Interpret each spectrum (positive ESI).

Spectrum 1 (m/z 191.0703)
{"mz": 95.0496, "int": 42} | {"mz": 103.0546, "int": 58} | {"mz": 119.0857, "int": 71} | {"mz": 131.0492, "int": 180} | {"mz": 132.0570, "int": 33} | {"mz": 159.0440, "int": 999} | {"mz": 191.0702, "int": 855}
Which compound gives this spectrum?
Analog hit: Sinapyl alcohol | COc1cc(C=CCO)cc(OC)c1O | [M+H-H2O]+ | delta -2.0157 | -H2. 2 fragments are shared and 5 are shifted. That gives C11H11O3+. The formula is firmer than the structure. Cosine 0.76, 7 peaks. tR 3.7 min.
Fragment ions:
95.0496: C6H7O+ (loss of C5H4O2)
103.0546: C8H7+ (loss of C3H4O3)
119.0857: C9H11+ (loss of C2O3)
131.0492: C9H7O+ (loss of C2H4O2)
159.0440: C10H7O2+ (loss of CH4O)
191.0702: C11H11O3+ precursor

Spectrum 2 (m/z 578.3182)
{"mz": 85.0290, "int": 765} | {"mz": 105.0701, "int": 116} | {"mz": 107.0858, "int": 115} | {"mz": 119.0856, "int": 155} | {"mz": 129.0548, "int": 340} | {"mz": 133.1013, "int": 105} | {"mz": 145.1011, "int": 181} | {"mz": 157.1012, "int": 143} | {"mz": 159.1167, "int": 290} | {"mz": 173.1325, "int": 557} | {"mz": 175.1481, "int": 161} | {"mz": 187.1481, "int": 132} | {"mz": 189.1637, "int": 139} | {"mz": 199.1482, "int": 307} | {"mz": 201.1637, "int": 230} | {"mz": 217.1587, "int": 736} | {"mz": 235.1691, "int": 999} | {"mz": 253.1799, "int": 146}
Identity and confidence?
C27H48NO12+; most likely C27H44O12 as [M+NH4]+. No structure assigned. Confidence 0.99. tR 3.3 min.
Fragment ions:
85.0290: C4H5O2+
105.0701: C8H9+
107.0858: C8H11+
119.0856: C9H11+
129.0548: C6H9O3+
133.1013: C10H13+
145.1011: C11H13+
157.1012: C12H13+
159.1167: C12H15+
173.1325: C13H17+
175.1481: C13H19+
187.1481: C14H19+
189.1637: C14H21+
199.1482: C15H19+
201.1637: C15H21+
217.1587: C15H21O+
235.1691: C15H23O2+
253.1799: C15H25O3+

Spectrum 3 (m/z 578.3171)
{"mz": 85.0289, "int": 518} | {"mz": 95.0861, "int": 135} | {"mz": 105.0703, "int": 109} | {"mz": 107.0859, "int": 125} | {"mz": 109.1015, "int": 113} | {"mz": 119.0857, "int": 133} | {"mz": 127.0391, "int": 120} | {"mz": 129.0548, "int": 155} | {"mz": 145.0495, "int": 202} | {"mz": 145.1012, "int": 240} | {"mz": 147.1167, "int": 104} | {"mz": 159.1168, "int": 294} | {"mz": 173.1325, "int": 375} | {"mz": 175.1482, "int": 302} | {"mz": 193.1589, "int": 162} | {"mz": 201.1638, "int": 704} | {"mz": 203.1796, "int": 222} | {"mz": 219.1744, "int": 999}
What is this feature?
C27H48NO12+; most likely C27H44O12 as [M+NH4]+. No structure assigned. Confidence 0.97. tR 3.7 min.
Fragment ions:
85.0289: C4H5O2+
95.0861: C7H11+
105.0703: C8H9+
107.0859: C8H11+
109.1015: C8H13+
119.0857: C9H11+
127.0391: C6H7O3+
129.0548: C6H9O3+
145.0495: C6H9O4+
145.1012: C11H13+
147.1167: C11H15+
159.1168: C12H15+
173.1325: C13H17+
175.1482: C13H19+
193.1589: C13H21O+
201.1638: C15H21+
203.1796: C15H23+
219.1744: C15H23O+

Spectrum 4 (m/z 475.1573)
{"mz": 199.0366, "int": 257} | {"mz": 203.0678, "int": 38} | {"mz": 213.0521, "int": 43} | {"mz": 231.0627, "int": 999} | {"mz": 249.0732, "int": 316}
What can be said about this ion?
The ion is C22H28NaO10+. Class: Prenol lipids. Confidence 0.98. tR 3.3 min.
Structure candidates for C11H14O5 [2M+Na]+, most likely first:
Genipin, COC(=O)C1=COC(O)C2C(CO)=CCC12 (30%)
something else (70%)
Fragment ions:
199.0366: C10H8NaO3+
213.0521: C11H10NaO3+
231.0627: C11H12NaO4+
249.0732: C11H14NaO5+

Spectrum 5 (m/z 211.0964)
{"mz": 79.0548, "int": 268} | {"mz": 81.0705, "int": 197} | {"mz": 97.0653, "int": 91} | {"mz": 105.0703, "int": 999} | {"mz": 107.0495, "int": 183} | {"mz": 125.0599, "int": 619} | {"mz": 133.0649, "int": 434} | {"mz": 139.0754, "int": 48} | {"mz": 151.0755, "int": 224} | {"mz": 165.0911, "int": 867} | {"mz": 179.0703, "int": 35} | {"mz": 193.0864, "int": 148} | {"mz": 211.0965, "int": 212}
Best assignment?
Level 3: related to the [M+H]+ ion of 1-acetyl-2,4-dimethoxybenzene, COc1ccc(C(C)=O)c(OC)c1, with +CH2O (+30.0106 Da). (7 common, 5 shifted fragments) So [M+H]+ of C11H14O4. The scaffold is a hypothesis. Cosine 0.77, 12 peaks. tR 3.3 min.
Fragment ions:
79.0548: C6H7+
105.0703: C8H9+
107.0495: C7H7O+
125.0599: C7H9O2+ (loss of C4H6O2)
133.0649: C9H9O+ (loss of C2H6O3)
139.0754: C8H11O2+ (loss of C3H4O2)
151.0755: C9H11O2+ (loss of C2H4O2)
165.0911: C10H13O2+ (loss of CH2O2)
193.0864: C11H13O3+ (loss of H2O)
211.0965: C11H15O4+ precursor

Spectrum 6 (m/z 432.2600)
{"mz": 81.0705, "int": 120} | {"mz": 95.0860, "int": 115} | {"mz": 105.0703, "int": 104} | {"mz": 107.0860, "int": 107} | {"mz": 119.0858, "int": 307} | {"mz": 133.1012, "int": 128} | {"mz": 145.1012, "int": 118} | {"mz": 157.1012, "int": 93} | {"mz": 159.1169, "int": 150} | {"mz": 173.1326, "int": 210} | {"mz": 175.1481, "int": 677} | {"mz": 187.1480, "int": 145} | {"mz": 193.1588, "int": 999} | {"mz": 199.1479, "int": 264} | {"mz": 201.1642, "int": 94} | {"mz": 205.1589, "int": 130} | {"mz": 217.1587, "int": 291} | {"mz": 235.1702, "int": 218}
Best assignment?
C21H38NO8+; most likely C21H34O8 as [M+NH4]+. No structure assigned. Confidence 0.95. tR 3.3 min.
Fragment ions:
81.0705: C6H9+
95.0860: C7H11+
105.0703: C8H9+
107.0860: C8H11+
119.0858: C9H11+
133.1012: C10H13+
145.1012: C11H13+
157.1012: C12H13+
159.1169: C12H15+
173.1326: C13H17+
175.1481: C13H19+
187.1480: C14H19+
193.1588: C13H21O+
199.1479: C15H19+
201.1642: C15H21+
205.1589: C14H21O+
217.1587: C15H21O+
235.1702: C15H23O2+

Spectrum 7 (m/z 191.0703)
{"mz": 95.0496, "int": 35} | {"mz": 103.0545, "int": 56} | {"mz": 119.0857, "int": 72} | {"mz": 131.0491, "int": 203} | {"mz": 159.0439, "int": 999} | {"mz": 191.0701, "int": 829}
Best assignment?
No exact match. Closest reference: Sinapyl alcohol, COc1cc(C=CCO)cc(OC)c1O ([M+H-H2O]+ 193.0859), shifted by -2.0157 (-H2). (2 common, 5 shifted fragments) That gives C11H11O3+. The link is tentative. tR 3.5 min.
Fragment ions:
95.0496: C6H7O+ (loss of C5H4O2)
103.0545: C8H7+ (loss of C3H4O3)
119.0857: C9H11+ (loss of C2O3)
131.0491: C9H7O+ (loss of C2H4O2)
159.0439: C10H7O2+ (loss of CH4O)
191.0701: C11H11O3+ precursor

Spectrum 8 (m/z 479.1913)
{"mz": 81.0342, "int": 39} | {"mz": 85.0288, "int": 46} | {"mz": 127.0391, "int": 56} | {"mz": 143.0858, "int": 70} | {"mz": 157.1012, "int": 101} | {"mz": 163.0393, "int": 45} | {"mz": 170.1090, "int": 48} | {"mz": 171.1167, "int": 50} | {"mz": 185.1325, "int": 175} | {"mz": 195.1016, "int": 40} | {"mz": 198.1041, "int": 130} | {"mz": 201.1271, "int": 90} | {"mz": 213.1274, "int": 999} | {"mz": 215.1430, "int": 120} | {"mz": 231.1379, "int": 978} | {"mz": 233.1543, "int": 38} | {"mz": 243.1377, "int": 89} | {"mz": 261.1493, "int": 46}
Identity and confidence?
The ion is C24H31O10+. Confidence 0.91. tR 3.4 min.
Fragment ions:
85.0288: C4H5O2+
127.0391: C6H7O3+
143.0858: C11H11+
157.1012: C12H13+
163.0393: C9H7O3+
171.1167: C13H15+
185.1325: C14H17+
198.1041: C14H14O+•
201.1271: C14H17O+
213.1274: C15H17O+
215.1430: C15H19O+
231.1379: C15H19O2+
243.1377: C16H19O2+
261.1493: C16H21O3+

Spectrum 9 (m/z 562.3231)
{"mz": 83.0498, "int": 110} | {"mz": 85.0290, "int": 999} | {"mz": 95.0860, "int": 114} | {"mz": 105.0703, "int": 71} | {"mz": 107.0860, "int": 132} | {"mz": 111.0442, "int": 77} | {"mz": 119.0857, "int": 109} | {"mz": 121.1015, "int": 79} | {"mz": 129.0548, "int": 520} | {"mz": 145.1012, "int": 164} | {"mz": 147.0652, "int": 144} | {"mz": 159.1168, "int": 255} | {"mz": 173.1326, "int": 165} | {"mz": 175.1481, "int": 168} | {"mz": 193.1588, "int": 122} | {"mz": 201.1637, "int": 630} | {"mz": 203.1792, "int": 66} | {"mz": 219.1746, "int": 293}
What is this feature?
C27H48NO11+; most likely C27H44O11 as [M+NH4]+. No structure assigned. Confidence 0.99. tR 3.6 min.
Fragment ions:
83.0498: C5H7O+
85.0290: C4H5O2+
95.0860: C7H11+
105.0703: C8H9+
107.0860: C8H11+
111.0442: C6H7O2+
119.0857: C9H11+
121.1015: C9H13+
129.0548: C6H9O3+
145.1012: C11H13+
147.0652: C6H11O4+
159.1168: C12H15+
173.1326: C13H17+
175.1481: C13H19+
193.1588: C13H21O+
201.1637: C15H21+
203.1792: C15H23+
219.1746: C15H23O+

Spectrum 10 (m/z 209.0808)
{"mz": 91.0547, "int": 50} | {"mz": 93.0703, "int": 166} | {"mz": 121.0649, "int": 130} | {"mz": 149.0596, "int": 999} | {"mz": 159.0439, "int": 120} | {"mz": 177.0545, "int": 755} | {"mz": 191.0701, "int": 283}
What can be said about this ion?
The ion is C11H13O4+. Confidence 1.00. tR 3.3 min.
Fragment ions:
91.0547: C7H7+
93.0703: C7H9+
121.0649: C8H9O+ (loss of C3H4O3)
149.0596: C9H9O2+ (loss of C2H4O2)
159.0439: C10H7O2+ (loss of CH6O2)
177.0545: C10H9O3+ (loss of CH4O)
191.0701: C11H11O3+ (loss of H2O)

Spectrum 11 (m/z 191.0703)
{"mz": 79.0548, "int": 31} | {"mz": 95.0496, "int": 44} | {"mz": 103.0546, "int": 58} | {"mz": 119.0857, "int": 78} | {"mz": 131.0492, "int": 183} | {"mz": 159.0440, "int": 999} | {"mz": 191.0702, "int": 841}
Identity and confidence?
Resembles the [M+H-H2O]+ spectrum of Sinapyl alcohol (COc1cc(C=CCO)cc(OC)c1O, m/z 193.0859); the precursor differs by -H2. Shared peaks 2, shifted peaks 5. That gives C11H11O3+. The link is tentative. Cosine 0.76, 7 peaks. tR 3.6 min.
Fragment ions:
79.0548: C6H7+
95.0496: C6H7O+ (loss of C5H4O2)
103.0546: C8H7+ (loss of C3H4O3)
119.0857: C9H11+ (loss of C2O3)
131.0492: C9H7O+ (loss of C2H4O2)
159.0440: C10H7O2+ (loss of CH4O)
191.0702: C11H11O3+ precursor

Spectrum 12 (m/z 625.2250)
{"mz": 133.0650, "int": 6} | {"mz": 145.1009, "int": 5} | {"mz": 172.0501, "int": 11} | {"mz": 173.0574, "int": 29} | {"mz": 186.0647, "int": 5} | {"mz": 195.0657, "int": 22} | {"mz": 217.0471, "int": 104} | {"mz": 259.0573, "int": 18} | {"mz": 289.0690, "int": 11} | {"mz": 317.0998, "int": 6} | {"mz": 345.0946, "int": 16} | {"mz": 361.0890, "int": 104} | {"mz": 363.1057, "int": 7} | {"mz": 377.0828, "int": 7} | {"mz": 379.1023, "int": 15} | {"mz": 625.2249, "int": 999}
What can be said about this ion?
C31H38NaO12+; most likely C31H38O12 as [M+Na]+. No structure assigned. Confidence 0.93. tR 3.4 min.
Fragment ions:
133.0650: C9H9O+
145.1009: C11H13+
172.0501: C9H9NaO2+•
173.0574: C9H10NaO2+
195.0657: C10H11O4+
217.0471: C10H10NaO4+
259.0573: C12H12NaO5+
289.0690: C13H14NaO6+
317.0998: C15H18NaO6+
345.0946: C16H18NaO7+
361.0890: C16H18NaO8+
363.1057: C16H20NaO8+
379.1023: C18H19O9+
625.2249: C31H38NaO12+ precursor

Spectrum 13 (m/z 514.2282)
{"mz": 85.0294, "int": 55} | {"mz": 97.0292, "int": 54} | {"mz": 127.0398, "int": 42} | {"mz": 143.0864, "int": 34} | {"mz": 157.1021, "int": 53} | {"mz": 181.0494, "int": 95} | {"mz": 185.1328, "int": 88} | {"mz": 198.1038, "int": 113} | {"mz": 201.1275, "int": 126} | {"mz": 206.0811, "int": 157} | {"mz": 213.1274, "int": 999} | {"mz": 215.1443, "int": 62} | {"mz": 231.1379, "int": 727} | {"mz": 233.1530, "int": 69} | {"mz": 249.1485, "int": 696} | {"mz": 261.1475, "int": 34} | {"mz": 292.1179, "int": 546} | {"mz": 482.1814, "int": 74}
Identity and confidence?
The ion is C24H36NO11+. Confidence 0.98. tR 3.5 min.
Fragment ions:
85.0294: C4H5O2+
97.0292: C5H5O2+
127.0398: C6H7O3+
157.1021: C12H13+
181.0494: C9H9O4+
185.1328: C14H17+
198.1038: C14H14O+•
201.1275: C14H17O+
206.0811: C11H12NO3+
213.1274: C15H17O+
215.1443: C15H19O+
231.1379: C15H19O2+
233.1530: C15H21O2+
249.1485: C15H21O3+
292.1179: C15H18NO5+

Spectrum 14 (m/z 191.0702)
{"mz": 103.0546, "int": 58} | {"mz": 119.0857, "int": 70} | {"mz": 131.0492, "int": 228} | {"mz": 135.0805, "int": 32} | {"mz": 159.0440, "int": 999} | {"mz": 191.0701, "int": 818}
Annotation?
The ion is C11H11O3+. Confidence 1.00. tR 3.4 min.
Fragment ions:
103.0546: C8H7+ (loss of C3H4O3)
119.0857: C9H11+ (loss of C2O3)
131.0492: C9H7O+ (loss of C2H4O2)
159.0440: C10H7O2+ (loss of CH4O)
191.0701: C11H11O3+ precursor

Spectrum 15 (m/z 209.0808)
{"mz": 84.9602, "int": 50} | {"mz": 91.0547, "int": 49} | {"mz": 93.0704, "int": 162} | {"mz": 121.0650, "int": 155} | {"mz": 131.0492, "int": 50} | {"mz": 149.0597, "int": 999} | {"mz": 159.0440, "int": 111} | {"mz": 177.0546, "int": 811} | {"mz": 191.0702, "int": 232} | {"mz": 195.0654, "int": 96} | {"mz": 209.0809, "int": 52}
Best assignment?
The ion is C11H13O4+. Confidence 1.00. tR 3.7 min.
Fragment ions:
91.0547: C7H7+
93.0704: C7H9+
121.0650: C8H9O+ (loss of C3H4O3)
131.0492: C9H7O+ (loss of C2H6O3)
149.0597: C9H9O2+ (loss of C2H4O2)
159.0440: C10H7O2+ (loss of CH6O2)
177.0546: C10H9O3+ (loss of CH4O)
191.0702: C11H11O3+ (loss of H2O)
195.0654: C10H11O4+ (loss of CH2)
209.0809: C11H13O4+ precursor

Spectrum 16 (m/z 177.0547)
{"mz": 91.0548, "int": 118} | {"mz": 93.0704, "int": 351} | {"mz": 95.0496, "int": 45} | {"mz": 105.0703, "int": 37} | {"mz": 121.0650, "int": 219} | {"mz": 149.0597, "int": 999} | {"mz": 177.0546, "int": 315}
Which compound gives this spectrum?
The ion is C10H9O3+. Class: Benzofurans. Confidence 1.00. tR 3.5 min.
Fragment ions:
91.0548: C7H7+ (loss of C3H2O3)
93.0704: C7H9+ (loss of C3O3)
95.0496: C6H7O+ (loss of C4H2O2)
121.0650: C8H9O+ (loss of C2O2)
149.0597: C9H9O2+ (loss of CO)
177.0546: C10H9O3+ precursor

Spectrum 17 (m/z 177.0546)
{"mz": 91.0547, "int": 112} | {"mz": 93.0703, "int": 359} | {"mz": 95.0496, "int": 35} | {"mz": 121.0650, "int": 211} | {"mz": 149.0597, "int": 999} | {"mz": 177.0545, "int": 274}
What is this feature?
The ion is C10H9O3+. Class: Benzofurans. Confidence 1.00. tR 3.3 min.
Fragment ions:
91.0547: C7H7+ (loss of C3H2O3)
93.0703: C7H9+ (loss of C3O3)
121.0650: C8H9O+ (loss of C2O2)
149.0597: C9H9O2+ (loss of CO)
177.0545: C10H9O3+ precursor

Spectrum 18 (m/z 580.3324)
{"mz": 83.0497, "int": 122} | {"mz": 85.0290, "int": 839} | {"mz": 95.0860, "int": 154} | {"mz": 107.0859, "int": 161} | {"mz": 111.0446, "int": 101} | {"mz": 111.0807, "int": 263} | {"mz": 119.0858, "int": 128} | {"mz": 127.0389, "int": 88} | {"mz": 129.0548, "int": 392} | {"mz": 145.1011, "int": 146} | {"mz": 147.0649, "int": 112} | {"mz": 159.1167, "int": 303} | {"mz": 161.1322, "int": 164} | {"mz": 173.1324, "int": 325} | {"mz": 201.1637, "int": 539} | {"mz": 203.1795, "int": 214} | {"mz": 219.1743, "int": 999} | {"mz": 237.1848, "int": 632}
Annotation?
C27H50NO12+; most likely C27H46O12 as [M+NH4]+. No structure assigned. Confidence 0.98. tR 3.4 min.
Fragment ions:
83.0497: C5H7O+
85.0290: C4H5O2+
95.0860: C7H11+
107.0859: C8H11+
111.0446: C6H7O2+
111.0807: C7H11O+
119.0858: C9H11+
127.0389: C6H7O3+
129.0548: C6H9O3+
145.1011: C11H13+
147.0649: C6H11O4+
159.1167: C12H15+
161.1322: C12H17+
173.1324: C13H17+
201.1637: C15H21+
203.1795: C15H23+
219.1743: C15H23O+
237.1848: C15H25O2+

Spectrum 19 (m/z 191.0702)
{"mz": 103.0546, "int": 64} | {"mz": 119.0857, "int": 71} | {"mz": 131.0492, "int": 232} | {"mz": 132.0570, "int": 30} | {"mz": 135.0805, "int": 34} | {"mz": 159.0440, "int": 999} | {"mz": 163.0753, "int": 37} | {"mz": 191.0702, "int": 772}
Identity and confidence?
The ion is C11H11O3+. Confidence 1.00. tR 3.3 min.
Fragment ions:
103.0546: C8H7+ (loss of C3H4O3)
119.0857: C9H11+ (loss of C2O3)
131.0492: C9H7O+ (loss of C2H4O2)
159.0440: C10H7O2+ (loss of CH4O)
191.0702: C11H11O3+ precursor

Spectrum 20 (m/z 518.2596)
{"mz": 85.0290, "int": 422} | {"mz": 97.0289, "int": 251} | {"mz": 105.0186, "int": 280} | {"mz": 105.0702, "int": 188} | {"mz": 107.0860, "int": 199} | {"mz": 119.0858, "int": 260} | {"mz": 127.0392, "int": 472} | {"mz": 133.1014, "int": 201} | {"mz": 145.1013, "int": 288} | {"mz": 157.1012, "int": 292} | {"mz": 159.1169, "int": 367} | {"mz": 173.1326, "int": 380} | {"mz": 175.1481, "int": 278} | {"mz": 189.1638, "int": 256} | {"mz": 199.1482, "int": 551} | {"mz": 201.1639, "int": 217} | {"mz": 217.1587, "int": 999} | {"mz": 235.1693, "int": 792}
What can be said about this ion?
The ion is C24H40NO11+. Confidence 0.99. tR 3.5 min.
Fragment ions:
85.0290: C4H5O2+
97.0289: C5H5O2+
105.0186: C3H5O4+
105.0702: C8H9+
107.0860: C8H11+
119.0858: C9H11+
127.0392: C6H7O3+
133.1014: C10H13+
145.1013: C11H13+
157.1012: C12H13+
159.1169: C12H15+
173.1326: C13H17+
175.1481: C13H19+
189.1638: C14H21+
199.1482: C15H19+
201.1639: C15H21+
217.1587: C15H21O+
235.1693: C15H23O2+

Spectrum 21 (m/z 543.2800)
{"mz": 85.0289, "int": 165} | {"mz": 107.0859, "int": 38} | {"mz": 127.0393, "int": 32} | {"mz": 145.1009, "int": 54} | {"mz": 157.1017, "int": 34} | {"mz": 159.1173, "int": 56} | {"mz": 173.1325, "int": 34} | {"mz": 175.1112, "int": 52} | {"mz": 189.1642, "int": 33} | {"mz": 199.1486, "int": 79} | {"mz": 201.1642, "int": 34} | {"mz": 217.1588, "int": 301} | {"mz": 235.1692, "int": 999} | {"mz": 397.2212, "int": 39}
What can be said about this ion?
The ion is C27H43O11+. Class: Prenol lipids. Confidence 1.00. tR 3.6 min.
Fragment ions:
85.0289: C4H5O2+
145.1009: C11H13+
159.1173: C12H15+
175.1112: C12H15O+
199.1486: C15H19+
217.1588: C15H21O+
235.1692: C15H23O2+

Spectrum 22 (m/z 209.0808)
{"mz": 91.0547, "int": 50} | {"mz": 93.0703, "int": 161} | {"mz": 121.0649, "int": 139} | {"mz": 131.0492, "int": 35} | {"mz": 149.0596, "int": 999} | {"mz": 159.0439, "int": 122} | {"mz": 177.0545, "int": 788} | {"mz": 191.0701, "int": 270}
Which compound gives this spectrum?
The ion is C11H13O4+. Confidence 1.00. tR 3.5 min.
Fragment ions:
91.0547: C7H7+
93.0703: C7H9+
121.0649: C8H9O+ (loss of C3H4O3)
149.0596: C9H9O2+ (loss of C2H4O2)
159.0439: C10H7O2+ (loss of CH6O2)
177.0545: C10H9O3+ (loss of CH4O)
191.0701: C11H11O3+ (loss of H2O)

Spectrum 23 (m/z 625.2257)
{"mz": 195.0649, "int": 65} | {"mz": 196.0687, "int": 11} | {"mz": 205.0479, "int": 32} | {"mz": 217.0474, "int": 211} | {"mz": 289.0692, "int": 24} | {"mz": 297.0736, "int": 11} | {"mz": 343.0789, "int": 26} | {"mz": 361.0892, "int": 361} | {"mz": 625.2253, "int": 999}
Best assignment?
C31H38NaO12+; most likely C31H38O12 as [M+Na]+. No structure assigned. Confidence 0.96. tR 3.6 min.
Fragment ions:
195.0649: C10H11O4+
205.0479: C9H10NaO4+
217.0474: C10H10NaO4+
289.0692: C13H14NaO6+
343.0789: C16H16NaO7+
361.0892: C16H18NaO8+
625.2253: C31H38NaO12+ precursor

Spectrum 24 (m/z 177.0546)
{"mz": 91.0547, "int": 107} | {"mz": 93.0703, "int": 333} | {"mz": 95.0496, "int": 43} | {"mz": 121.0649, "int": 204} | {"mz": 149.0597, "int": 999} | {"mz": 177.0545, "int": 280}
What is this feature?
The ion is C10H9O3+. Class: Benzofurans. Confidence 1.00. tR 3.4 min.
Fragment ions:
91.0547: C7H7+ (loss of C3H2O3)
93.0703: C7H9+ (loss of C3O3)
95.0496: C6H7O+ (loss of C4H2O2)
121.0649: C8H9O+ (loss of C2O2)
149.0597: C9H9O2+ (loss of CO)
177.0545: C10H9O3+ precursor

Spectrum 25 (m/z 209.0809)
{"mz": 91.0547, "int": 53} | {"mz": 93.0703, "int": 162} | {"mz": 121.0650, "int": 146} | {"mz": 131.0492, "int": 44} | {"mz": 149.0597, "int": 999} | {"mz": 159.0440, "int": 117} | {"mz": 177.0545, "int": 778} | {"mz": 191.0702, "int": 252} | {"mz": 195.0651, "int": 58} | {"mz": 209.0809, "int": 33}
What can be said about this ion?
The ion is C11H13O4+. Confidence 1.00. tR 3.6 min.
Fragment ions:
91.0547: C7H7+
93.0703: C7H9+
121.0650: C8H9O+ (loss of C3H4O3)
131.0492: C9H7O+ (loss of C2H6O3)
149.0597: C9H9O2+ (loss of C2H4O2)
159.0440: C10H7O2+ (loss of CH6O2)
177.0545: C10H9O3+ (loss of CH4O)
191.0702: C11H11O3+ (loss of H2O)
195.0651: C10H11O4+ (loss of CH2)
209.0809: C11H13O4+ precursor

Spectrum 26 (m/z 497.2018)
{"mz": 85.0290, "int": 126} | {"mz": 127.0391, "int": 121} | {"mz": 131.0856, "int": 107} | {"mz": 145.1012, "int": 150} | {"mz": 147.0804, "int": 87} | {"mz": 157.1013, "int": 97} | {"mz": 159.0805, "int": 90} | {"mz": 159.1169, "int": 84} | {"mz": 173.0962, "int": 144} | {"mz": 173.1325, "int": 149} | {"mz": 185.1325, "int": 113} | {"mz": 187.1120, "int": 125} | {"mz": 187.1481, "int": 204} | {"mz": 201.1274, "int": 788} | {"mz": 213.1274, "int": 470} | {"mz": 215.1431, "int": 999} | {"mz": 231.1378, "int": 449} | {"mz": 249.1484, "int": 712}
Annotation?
The ion is C24H33O11+. Confidence 0.92. tR 3.5 min.
Fragment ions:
85.0290: C4H5O2+
127.0391: C6H7O3+
131.0856: C10H11+
145.1012: C11H13+
147.0804: C10H11O+
157.1013: C12H13+
159.0805: C11H11O+
159.1169: C12H15+
173.0962: C12H13O+
173.1325: C13H17+
185.1325: C14H17+
187.1120: C13H15O+
187.1481: C14H19+
201.1274: C14H17O+
213.1274: C15H17O+
215.1431: C15H19O+
231.1378: C15H19O2+
249.1484: C15H21O3+

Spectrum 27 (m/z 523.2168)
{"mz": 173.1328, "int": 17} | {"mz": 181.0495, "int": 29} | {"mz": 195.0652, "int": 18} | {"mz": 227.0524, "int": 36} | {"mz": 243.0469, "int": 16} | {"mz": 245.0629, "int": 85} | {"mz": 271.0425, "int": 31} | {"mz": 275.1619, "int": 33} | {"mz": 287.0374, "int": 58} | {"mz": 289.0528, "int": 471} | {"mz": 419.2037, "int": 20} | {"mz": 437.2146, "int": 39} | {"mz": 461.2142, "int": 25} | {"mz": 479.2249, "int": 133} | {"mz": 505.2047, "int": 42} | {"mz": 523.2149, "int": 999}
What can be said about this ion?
C24H36NaO11+; most likely C24H36O11 as [M+Na]+. No structure assigned. Confidence 0.95. tR 3.5 min.
Fragment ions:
181.0495: C9H9O4+
227.0524: C8H12NaO6+
245.0629: C8H14NaO7+
271.0425: C9H12NaO8+
275.1619: C15H24NaO3+
287.0374: C9H12NaO9+
289.0528: C9H14NaO9+
419.2037: C21H32NaO7+
437.2146: C21H34NaO8+ (loss of C3H2O3)
461.2142: C23H34NaO8+ (loss of CH2O3)
479.2249: C23H36NaO9+ (loss of CO2)
505.2047: C24H34NaO10+ (loss of H2O)
523.2149: C24H36NaO11+ precursor

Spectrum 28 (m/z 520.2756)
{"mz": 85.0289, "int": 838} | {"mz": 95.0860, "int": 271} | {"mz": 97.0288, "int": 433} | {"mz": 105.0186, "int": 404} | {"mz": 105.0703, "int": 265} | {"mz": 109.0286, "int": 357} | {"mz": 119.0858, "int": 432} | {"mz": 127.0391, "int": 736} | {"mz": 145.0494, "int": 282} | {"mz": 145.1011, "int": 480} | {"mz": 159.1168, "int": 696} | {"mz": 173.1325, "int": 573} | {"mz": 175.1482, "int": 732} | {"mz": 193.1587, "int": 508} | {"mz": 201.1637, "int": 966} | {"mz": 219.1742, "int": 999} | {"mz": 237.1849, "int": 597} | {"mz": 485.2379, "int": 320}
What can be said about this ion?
C24H42NO11+; most likely C24H38O11 as [M+NH4]+. No structure assigned. Confidence 0.97. tR 3.4 min.
Fragment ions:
85.0289: C4H5O2+
95.0860: C7H11+
97.0288: C5H5O2+
105.0186: C3H5O4+
105.0703: C8H9+
109.0286: C6H5O2+
119.0858: C9H11+
127.0391: C6H7O3+
145.0494: C6H9O4+
145.1011: C11H13+
159.1168: C12H15+
173.1325: C13H17+
175.1482: C13H19+
193.1587: C13H21O+
201.1637: C15H21+
219.1742: C15H23O+
237.1849: C15H25O2+
485.2379: C24H37O10+ (loss of H2O + NH3)

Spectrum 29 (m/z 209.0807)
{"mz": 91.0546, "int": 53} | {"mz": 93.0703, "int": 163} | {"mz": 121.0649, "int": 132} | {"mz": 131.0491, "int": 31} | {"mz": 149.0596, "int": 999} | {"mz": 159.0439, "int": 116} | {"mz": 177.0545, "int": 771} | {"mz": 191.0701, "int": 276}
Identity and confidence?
The ion is C11H13O4+. Confidence 1.00. tR 3.4 min.
Fragment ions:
91.0546: C7H7+
93.0703: C7H9+
121.0649: C8H9O+ (loss of C3H4O3)
149.0596: C9H9O2+ (loss of C2H4O2)
159.0439: C10H7O2+ (loss of CH6O2)
177.0545: C10H9O3+ (loss of CH4O)
191.0701: C11H11O3+ (loss of H2O)

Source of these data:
Species: Stachytarpheta cayennensis
Mass spectrometer: Q Exactive
Latitude and longitude as deposited: 21.63 N, 158.04 W
Material: plant
Method: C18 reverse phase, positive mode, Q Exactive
Extract: methanol-water (4:1)
Data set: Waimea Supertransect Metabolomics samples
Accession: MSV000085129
